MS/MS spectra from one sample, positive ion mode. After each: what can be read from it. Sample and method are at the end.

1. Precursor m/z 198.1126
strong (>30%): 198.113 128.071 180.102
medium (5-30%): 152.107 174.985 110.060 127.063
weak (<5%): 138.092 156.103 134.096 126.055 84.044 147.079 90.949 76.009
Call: Ion formula C10H16NO3+; adduct and structure open. (p = 0.99). Elutes at 4.1 min.
Peak formulas, by exact mass: 198.113: precursor; 180.102: C10H14NO2+; 156.103: C8H14NO2+; 152.107: C9H14NO+; 138.092: C8H12NO+; 134.096: C9H12N+; 128.071: C6H10NO2+; 126.055: C6H8NO2+; 110.060: C6H8NO+; 84.044: C4H6NO+

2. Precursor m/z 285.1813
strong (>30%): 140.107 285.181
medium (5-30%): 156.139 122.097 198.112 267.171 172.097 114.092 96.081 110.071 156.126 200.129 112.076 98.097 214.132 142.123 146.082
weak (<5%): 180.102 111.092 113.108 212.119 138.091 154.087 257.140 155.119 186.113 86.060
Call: Ion formula C14H25N2O4+; adduct and structure open. (p = 0.98). Elutes at 4.2 min.
Peak formulas, by exact mass: 285.181: precursor; 267.171: C14H23N2O3+; 200.129: C10H18NO3+; 198.112: C10H16NO3+; 172.097: C8H14NO3+; 156.139: C9H18NO+; 146.082: C6H12NO3+; 142.123: C8H16NO+; 140.107: C8H14NO+; 122.097: C8H12N+; 114.092: C6H12NO+; 112.076: C6H10NO+; 98.097: C6H12N+; 96.081: C6H10N+

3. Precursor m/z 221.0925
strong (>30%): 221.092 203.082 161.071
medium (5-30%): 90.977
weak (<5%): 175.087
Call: C11H13N2O3+; most likely C11H12N2O3 as [M+H]+. No structure assigned. (p = 0.93). Elutes at 4.3 min.
Peak formulas, by exact mass: 221.092: precursor; 203.082: C11H11N2O2+; 161.071: C9H9N2O+
Structure candidates for C11H12N2O3 [M+H]+, most likely first: 3-(6-methoxy-1H-benzimidazol-2-yl)propanoic acid, COc1ccc2nc(CCC(=O)O)[nH]c2c1: 10%; something else: 90%

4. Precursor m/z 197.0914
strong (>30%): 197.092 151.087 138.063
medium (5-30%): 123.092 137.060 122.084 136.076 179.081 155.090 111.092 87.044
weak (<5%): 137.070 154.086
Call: Ion formula C9H13N2O3+; adduct and structure open. (p = 1.00). Elutes at 4.3 min.
Peak formulas, by exact mass: 197.092: precursor; 179.081: C9H11N2O2+; 151.087: C8H11N2O+; 137.060: C8H9O2+; 136.076: C8H10NO+; 123.092: C7H11N2+; 122.084: C7H10N2+•; 111.092: C6H11N2+; 87.044: C4H7O2+

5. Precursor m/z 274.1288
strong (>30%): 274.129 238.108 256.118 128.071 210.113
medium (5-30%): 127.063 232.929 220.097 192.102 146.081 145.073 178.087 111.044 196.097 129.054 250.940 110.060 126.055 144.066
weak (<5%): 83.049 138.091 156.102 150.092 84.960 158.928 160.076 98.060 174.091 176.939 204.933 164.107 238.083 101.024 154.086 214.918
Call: C12H20NO6+; most likely C12H19NO6 as [M+H]+. No structure assigned. (p = 0.90). Elutes at 4.3 min.
Peak formulas, by exact mass: 274.129: precursor; 256.118: C12H18NO5+; 238.108: C12H16NO4+; 220.097: C12H14NO3+; 210.113: C11H16NO3+; 196.097: C10H14NO3+; 192.102: C11H14NO2+; 178.087: C10H12NO2+; 146.081: C6H12NO3+; 144.066: C6H10NO3+; 138.091: C8H12NO+; 129.054: C6H9O3+; 128.071: C6H10NO2+; 126.055: C6H8NO2+; 111.044: C6H7O2+; 110.060: C6H8NO+; 83.049: C5H7O+

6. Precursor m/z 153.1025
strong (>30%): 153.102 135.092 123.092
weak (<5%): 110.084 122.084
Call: C8H13N2O+; most likely C8H12N2O as [M+H]+. No structure assigned. (p = 0.97). Elutes at 4.4 min.
Peak formulas, by exact mass: 153.102: precursor; 135.092: C8H11N2+; 123.092: C7H11N2+
Structure candidates for C8H12N2O [M+H]+, most likely first: 2-(3,6-dimethylpyrazin-2-yl)ethanol, Cc1cnc(C)c(CCO)n1: 30%; 2-(5,6-dimethylpyrazin-2-yl)ethanol, Cc1ncc(CCO)nc1C: 7%; Cc1cnc(CCO)c(C)n1 (in silico): 6%; something else: 57%

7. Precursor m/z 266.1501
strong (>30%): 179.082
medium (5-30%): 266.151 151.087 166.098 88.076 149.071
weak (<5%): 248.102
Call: Ion formula C13H20N3O3+; adduct and structure open. (p = 0.99). Elutes at 4.4 min.
Peak formulas, by exact mass: 266.151: precursor; 179.082: C9H11N2O2+; 166.098: C8H12N3O+; 151.087: C8H11N2O+; 149.071: C8H9N2O+; 88.076: C4H10NO+

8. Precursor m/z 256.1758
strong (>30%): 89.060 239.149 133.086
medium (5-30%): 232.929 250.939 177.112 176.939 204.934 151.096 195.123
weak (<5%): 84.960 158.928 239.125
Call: C10H22O6, seen as [M+NH4]+; assigned to pentaethylene glycol, OCCOCCOCCOCCOCCO. (p = 0.90). Elutes at 4.5 min.
Peak formulas, by exact mass: 239.149: C10H23O6+; 195.123: C8H19O5+ (*OCCOCCOCCOCCO); 177.112: C8H17O4+ (*CCOCCOCCOCCO); 151.096: C6H15O4+ (*OCCOCCOCCO); 133.086: C6H13O3+ (*CCOCCOCCO); 89.060: C4H9O2+ (*CCOCCO)
Structure candidates for C10H22O6 [M+NH4]+, most likely first: pentaethylene glycol, OCCOCCOCCOCCOCCO: 90%; something else: 10%

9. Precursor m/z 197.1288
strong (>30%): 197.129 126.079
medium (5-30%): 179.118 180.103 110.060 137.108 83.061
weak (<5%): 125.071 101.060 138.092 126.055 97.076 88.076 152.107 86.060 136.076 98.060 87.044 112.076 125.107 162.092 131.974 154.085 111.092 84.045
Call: Ion formula C10H17N2O2+; adduct and structure open. (p = 1.00). Elutes at 4.6 min.
Peak formulas, by exact mass: 197.129: precursor; 180.103: C10H14NO2+; 179.118: C10H15N2O+; 162.092: C10H12NO+; 152.107: C9H14NO+; 138.092: C8H12NO+; 137.108: C8H13N2+; 136.076: C8H10NO+; 126.055: C6H8NO2+; 125.107: C7H13N2+; 125.071: C6H9N2O+; 112.076: C6H10NO+; 111.092: C6H11N2+; 110.060: C6H8NO+; 101.060: C5H9O2+; 98.060: C5H8NO+; 97.076: C5H9N2+; 88.076: C4H10NO+; 87.044: C4H7O2+; 86.060: C4H8NO+; 84.045: C4H6NO+; 83.061: C4H7N2+

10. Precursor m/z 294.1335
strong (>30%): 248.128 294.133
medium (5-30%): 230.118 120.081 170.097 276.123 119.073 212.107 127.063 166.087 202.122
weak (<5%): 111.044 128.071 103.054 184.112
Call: C15H20NO5+; most likely C15H19NO5 as [M+H]+. No structure assigned. (p = 0.96). Elutes at 4.7 min.
Peak formulas, by exact mass: 294.133: precursor; 276.123: C15H18NO4+; 248.128: C14H18NO3+; 230.118: C14H16NO2+; 212.107: C14H14NO+; 202.122: C13H16NO+; 170.097: C12H12N+; 166.087: C9H12NO2+; 120.081: C8H10N+; 119.073: C8H9N+•; 111.044: C6H7O2+

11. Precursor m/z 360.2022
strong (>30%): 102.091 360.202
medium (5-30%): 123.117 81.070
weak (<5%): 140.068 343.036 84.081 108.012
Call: C17H30NO7+; most likely C17H29NO7 as [M+H]+. No structure assigned. (p = 0.91). Elutes at 4.9 min.
Peak formulas, by exact mass: 360.202: precursor; 123.117: C9H15+; 102.091: C5H12NO+; 81.070: C6H9+
Structure candidates for C17H29NO7 [M+H]+, most likely first: CC1(C)CC(OC(=O)CC(CC(=O)O)C(=O)O)CC(C)(C)N1CCO (in silico): 13%; something else: 87%

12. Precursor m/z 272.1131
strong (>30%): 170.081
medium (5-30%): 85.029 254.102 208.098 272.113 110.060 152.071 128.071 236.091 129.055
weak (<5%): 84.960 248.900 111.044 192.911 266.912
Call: C12H18NO6+; most likely C12H17NO6 as [M+H]+. No structure assigned. (p = 0.73). Elutes at 5.1 min.
Peak formulas, by exact mass: 272.113: precursor; 254.102: C12H16NO5+; 236.091: C12H14NO4+; 208.098: C11H14NO3+; 170.081: C8H12NO3+; 152.071: C8H10NO2+; 129.055: C6H9O3+; 128.071: C6H10NO2+; 111.044: C6H7O2+; 110.060: C6H8NO+; 85.029: C4H5O2+

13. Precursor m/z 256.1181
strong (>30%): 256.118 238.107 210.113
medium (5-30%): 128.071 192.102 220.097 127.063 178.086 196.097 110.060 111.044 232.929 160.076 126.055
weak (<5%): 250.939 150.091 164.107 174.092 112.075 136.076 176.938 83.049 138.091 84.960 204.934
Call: C12H18NO5+; most likely C12H17NO5 as [M+H]+. No structure assigned. (p = 0.96). Elutes at 5.2 min.
Peak formulas, by exact mass: 256.118: precursor; 238.107: C12H16NO4+; 220.097: C12H14NO3+; 210.113: C11H16NO3+; 196.097: C10H14NO3+; 192.102: C11H14NO2+; 178.086: C10H12NO2+; 174.092: C11H12NO+; 164.107: C10H14NO+; 160.076: C10H10NO+; 150.091: C9H12NO+; 128.071: C6H10NO2+; 126.055: C6H8NO2+; 111.044: C6H7O2+; 110.060: C6H8NO+

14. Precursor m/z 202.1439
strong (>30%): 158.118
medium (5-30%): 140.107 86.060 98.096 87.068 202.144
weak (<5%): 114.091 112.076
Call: C10H20NO3+; most likely C10H19NO3 as [M+H]+. No structure assigned. (p = 0.90). Elutes at 5.3 min.
Peak formulas, by exact mass: 202.144: precursor; 158.118: C8H16NO2+; 140.107: C8H14NO+; 98.096: C6H12N+; 86.060: C4H8NO+

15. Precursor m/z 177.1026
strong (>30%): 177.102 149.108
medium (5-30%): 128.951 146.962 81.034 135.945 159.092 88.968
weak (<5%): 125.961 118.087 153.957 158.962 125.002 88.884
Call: Ion formula C10H13N2O+; adduct and structure open. (p = 0.93). Elutes at 5.3 min.
Peak formulas, by exact mass: 177.102: precursor; 159.092: C10H11N2+; 149.108: C9H13N2+; 81.034: C5H5O+

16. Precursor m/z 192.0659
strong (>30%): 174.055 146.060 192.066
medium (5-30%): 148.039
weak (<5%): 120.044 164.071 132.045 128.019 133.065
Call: Ion formula C10H10NO3+; adduct and structure open. (p = 1.00). Elutes at 5.4 min.
Peak formulas, by exact mass: 192.066: precursor; 174.055: C10H8NO2+; 148.039: C8H6NO2+; 146.060: C9H8NO+; 120.044: C7H6NO+

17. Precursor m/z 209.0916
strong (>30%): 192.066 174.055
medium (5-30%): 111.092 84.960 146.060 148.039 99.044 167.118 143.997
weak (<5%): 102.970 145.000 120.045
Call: Ion formula C10H13N2O3+; adduct and structure open. (p = 1.00). Elutes at 5.4 min.
Peak formulas, by exact mass: 192.066: C10H10NO3+; 174.055: C10H8NO2+; 148.039: C8H6NO2+; 146.060: C9H8NO+; 111.092: C6H11N2+; 99.044: C5H7O2+

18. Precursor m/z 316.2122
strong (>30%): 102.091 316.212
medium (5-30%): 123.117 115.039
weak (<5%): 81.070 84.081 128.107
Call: C16H30NO5+; most likely C16H29NO5 as [M+H]+. No structure assigned. (p = 0.91). Elutes at 5.5 min.
Peak formulas, by exact mass: 316.212: precursor; 123.117: C9H15+; 115.039: C5H7O3+; 102.091: C5H12NO+; 81.070: C6H9+
Structure candidates for C16H29NO5 [M+H]+, most likely first: COC(=O)CCC(=O)OCCN1C(C)(C)CC(O)CC1(C)C: 11%; CC1(C)CC(OC(=O)CCCC(=O)O)CC(C)(C)N1CCO (in silico): 3%; COC(=O)CCC(=O)OC1CC(C)(C)N(CCO)C(C)(C)C1 (in silico): 3%; something else: 83%

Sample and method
Source: Serratia plymuthica
Acquired on: Q-Exactive
Preparation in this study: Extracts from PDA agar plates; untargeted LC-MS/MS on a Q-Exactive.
Treatment: monoculture
Medium: PDA agar
Dataset: Fusarium - Serratia Interaction
Keywords: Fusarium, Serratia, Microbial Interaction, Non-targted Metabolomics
